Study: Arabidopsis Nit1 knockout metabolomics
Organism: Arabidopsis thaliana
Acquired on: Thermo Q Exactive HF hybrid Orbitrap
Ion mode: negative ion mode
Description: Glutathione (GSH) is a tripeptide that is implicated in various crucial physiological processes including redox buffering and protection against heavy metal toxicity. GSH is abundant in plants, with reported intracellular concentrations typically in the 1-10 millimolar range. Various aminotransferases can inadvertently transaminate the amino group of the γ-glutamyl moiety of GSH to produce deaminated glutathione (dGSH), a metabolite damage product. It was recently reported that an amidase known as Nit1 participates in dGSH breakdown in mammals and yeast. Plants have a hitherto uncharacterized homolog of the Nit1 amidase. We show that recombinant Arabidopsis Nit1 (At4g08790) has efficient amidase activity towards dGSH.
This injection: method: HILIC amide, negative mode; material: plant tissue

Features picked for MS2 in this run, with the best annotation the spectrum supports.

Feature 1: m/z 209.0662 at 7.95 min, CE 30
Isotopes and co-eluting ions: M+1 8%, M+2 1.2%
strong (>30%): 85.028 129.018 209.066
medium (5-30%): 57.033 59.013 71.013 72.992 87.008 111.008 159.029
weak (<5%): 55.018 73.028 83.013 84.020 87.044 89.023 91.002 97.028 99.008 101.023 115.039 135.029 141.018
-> Ion C7H13O7-, likely [M-H]- of C7H14O7; structure open. Estimated probability 0.99.
Possible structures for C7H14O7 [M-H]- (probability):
2,4,5,6-tetrahydroxy-3-methoxyhexanoic acid, COC(C(O)C(=O)O)C(O)C(O)CO (in silico): 12%
COC(CO)C(O)C(O)C(O)C(=O)O (in silico): 3%
none of these: 85%
Fragment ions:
m/z 57.033 C3H5O-
m/z 59.013 C2H3O2-
m/z 71.013 C3H3O2-
m/z 72.992 C2HO3-
m/z 83.013 C4H3O2-
m/z 85.028 C4H5O2-
m/z 87.008 C3H3O3-
m/z 89.023 C3H5O3-
m/z 91.002 C2H3O4-
m/z 99.008 C4H3O3-
m/z 111.008 C5H3O3- (C2H10O4 lost)
m/z 129.018 C5H5O4- (C2H8O3 lost)
m/z 141.018 C6H5O4- (CH8O3 lost)
m/z 159.029 C6H7O5- (CH6O2 lost)
m/z 209.066 C7H13O7- (precursor)

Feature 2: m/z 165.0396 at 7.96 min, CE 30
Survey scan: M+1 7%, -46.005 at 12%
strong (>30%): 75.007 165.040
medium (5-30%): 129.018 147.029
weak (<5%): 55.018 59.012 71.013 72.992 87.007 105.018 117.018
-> Ion formula C5H9O6-; adduct and structure open. Likely class: Organooxygen compounds. Estimated probability 1.00.
Fragment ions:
m/z 55.018 C3H3O-
m/z 75.007 C2H3O3- (C3H6O3 lost)
m/z 129.018 C5H5O4- (2 H2O lost)
m/z 147.029 C5H7O5- (H2O lost)
m/z 165.040 C5H9O6- (precursor)

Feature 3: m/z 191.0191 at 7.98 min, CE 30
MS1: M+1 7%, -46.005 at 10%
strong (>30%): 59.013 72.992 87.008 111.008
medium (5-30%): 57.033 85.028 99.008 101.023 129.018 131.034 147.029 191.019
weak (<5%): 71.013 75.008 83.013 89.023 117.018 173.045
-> Ion formula C6H7O7-; adduct and structure open. Estimated probability 1.00.
Fragment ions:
m/z 57.033 C3H5O-
m/z 59.013 C2H3O2-
m/z 71.013 C3H3O2-
m/z 72.992 C2HO3-
m/z 85.028 C4H5O2-
m/z 87.008 C3H3O3-
m/z 99.008 C4H3O3- (C2H4O4 lost)
m/z 101.023 C4H5O3- (C2H2O4 lost)
m/z 111.008 C5H3O3- (CH4O4 lost)
m/z 129.018 C5H5O4- (CH2O3 lost)
m/z 147.029 C5H7O5- (CO2 lost)
m/z 191.019 C6H7O7- (precursor)

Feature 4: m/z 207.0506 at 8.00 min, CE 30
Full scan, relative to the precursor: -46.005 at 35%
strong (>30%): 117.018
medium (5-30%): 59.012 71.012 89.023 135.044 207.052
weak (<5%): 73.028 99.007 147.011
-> Ion formula C7H11O7-; adduct and structure open. Estimated probability 1.00.
Fragment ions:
m/z 59.012 C2H3O2-
m/z 71.012 C3H3O2-
m/z 89.023 C3H5O3-
m/z 99.007 C4H3O3-
m/z 117.018 C4H5O4- (C3H6O3 lost)

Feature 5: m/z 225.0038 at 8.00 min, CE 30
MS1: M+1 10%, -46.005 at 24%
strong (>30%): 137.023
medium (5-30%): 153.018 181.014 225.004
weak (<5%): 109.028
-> Ion formula C9H5O7-; adduct and structure open. Estimated probability 1.00.
Fragment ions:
m/z 137.023 C7H5O3- (C2O4 lost)
m/z 153.018 C7H5O4- (C2O3 lost)
m/z 181.014 C8H5O5- (CO2 lost)
m/z 225.004 C9H5O7- (precursor)

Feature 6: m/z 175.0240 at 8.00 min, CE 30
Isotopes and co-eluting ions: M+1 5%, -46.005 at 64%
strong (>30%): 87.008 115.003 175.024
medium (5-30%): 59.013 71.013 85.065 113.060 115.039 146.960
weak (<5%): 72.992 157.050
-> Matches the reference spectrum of Ascorbic acid. Formula C6H8O6, ion [M-H]-, structure O=C1OC(C(O)CO)C(O)=C1O. The isomer OCC(O)c1oc(O)c(O)c1O fits about as well.
Fragment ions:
m/z 59.013 C2H3O2-
m/z 71.013 C3H3O2-
m/z 72.992 C2HO3-
m/z 87.008 C3H3O3- (C3H4O3 lost)
m/z 115.003 C4H3O4- (C2H4O2 lost)
m/z 175.024 C6H7O6- (precursor)

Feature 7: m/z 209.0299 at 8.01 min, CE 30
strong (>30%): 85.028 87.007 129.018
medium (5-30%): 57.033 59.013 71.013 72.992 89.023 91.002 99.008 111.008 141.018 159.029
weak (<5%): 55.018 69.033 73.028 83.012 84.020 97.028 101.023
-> Ion formula C6H9O8-; adduct and structure open. Estimated probability 1.00.
Fragment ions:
m/z 57.033 C3H5O-
m/z 59.013 C2H3O2-
m/z 71.013 C3H3O2-
m/z 72.992 C2HO3-
m/z 83.012 C4H3O2-
m/z 85.028 C4H5O2-
m/z 87.007 C3H3O3-
m/z 89.023 C3H5O3-
m/z 91.002 C2H3O4-
m/z 99.008 C4H3O3-
m/z 111.008 C5H3O3- (CH6O5 lost)
m/z 129.018 C5H5O4- (CH4O4 lost)

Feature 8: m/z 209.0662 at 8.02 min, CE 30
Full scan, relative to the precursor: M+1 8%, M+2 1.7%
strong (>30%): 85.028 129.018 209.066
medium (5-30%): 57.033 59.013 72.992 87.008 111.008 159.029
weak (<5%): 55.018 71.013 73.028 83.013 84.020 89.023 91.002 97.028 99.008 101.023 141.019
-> Ion C7H13O7-, likely [M-H]- of C7H14O7; structure open. Estimated probability 0.99.
Possible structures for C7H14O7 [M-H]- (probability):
2,4,5,6-tetrahydroxy-3-methoxyhexanoic acid, COC(C(O)C(=O)O)C(O)C(O)CO (in silico): 12%
COC(CO)C(O)C(O)C(O)C(=O)O (in silico): 3%
none of these: 85%
Fragment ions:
m/z 57.033 C3H5O-
m/z 59.013 C2H3O2-
m/z 71.013 C3H3O2-
m/z 72.992 C2HO3-
m/z 83.013 C4H3O2-
m/z 85.028 C4H5O2-
m/z 87.008 C3H3O3-
m/z 89.023 C3H5O3-
m/z 91.002 C2H3O4-
m/z 97.028 C5H5O2-
m/z 99.008 C4H3O3-
m/z 111.008 C5H3O3- (C2H10O4 lost)
m/z 129.018 C5H5O4- (C2H8O3 lost)
m/z 141.019 C6H5O4- (CH8O3 lost)
m/z 159.029 C6H7O5- (CH6O2 lost)
m/z 209.066 C7H13O7- (precursor)

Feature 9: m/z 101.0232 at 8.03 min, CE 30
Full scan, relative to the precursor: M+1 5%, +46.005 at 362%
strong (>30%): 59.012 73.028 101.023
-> Ion formula C4H5O3-; adduct and structure open. Estimated probability 0.91.
Fragment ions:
m/z 59.012 C2H3O2- (C2H2O lost)
m/z 73.028 C3H5O2- (CO lost)
m/z 101.023 C4H5O3- (precursor)

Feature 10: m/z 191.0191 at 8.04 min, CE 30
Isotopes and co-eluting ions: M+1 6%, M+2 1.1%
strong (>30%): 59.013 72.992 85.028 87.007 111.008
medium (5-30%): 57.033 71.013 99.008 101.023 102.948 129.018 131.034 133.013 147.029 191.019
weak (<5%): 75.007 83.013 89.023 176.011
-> Best ion formula, uncertain: C6H7O7-. Estimated probability 0.63.
Possible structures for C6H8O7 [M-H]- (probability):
O=CC(O)C(O)C(=O)C(O)C(=O)O (in silico): 13%
galactaro-1,5-lactone, O=C1OC(C(=O)O)C(O)C(O)C1O: 4%
none of these: 83%
Fragment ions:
m/z 57.033 C3H5O-
m/z 59.013 C2H3O2-
m/z 71.013 C3H3O2-
m/z 72.992 C2HO3-
m/z 75.007 C2H3O3-
m/z 83.013 C4H3O2-
m/z 85.028 C4H5O2-
m/z 87.007 C3H3O3-
m/z 89.023 C3H5O3-
m/z 99.008 C4H3O3- (C2H4O4 lost)
m/z 101.023 C4H5O3- (C2H2O4 lost)
m/z 111.008 C5H3O3- (CH4O4 lost)
m/z 129.018 C5H5O4- (CH2O3 lost)
m/z 133.013 C4H5O5- (C2H2O2 lost)
m/z 147.029 C5H7O5- (CO2 lost)
m/z 191.019 C6H7O7- (precursor)

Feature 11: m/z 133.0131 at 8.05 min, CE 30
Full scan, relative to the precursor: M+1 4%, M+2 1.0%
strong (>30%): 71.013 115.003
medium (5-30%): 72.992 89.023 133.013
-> Ion formula C4H5O5-; adduct and structure open. Estimated probability 0.92.
Fragment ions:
m/z 71.013 C3H3O2- (CH2O3 lost)
m/z 72.992 C2HO3- (C2H4O2 lost)
m/z 89.023 C3H5O3- (CO2 lost)
m/z 115.003 C4H3O4- (H2O lost)
m/z 133.013 C4H5O5- (precursor)

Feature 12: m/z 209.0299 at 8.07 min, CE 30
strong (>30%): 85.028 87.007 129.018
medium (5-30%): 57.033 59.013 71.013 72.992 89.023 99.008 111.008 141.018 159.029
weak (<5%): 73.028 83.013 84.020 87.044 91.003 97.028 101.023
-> Ion formula C6H9O8-; adduct and structure open. Estimated probability 1.00.
Fragment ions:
m/z 57.033 C3H5O-
m/z 59.013 C2H3O2-
m/z 71.013 C3H3O2-
m/z 72.992 C2HO3-
m/z 83.013 C4H3O2-
m/z 85.028 C4H5O2-
m/z 87.007 C3H3O3-
m/z 89.023 C3H5O3-
m/z 99.008 C4H3O3-
m/z 111.008 C5H3O3- (CH6O5 lost)
m/z 129.018 C5H5O4- (CH4O4 lost)
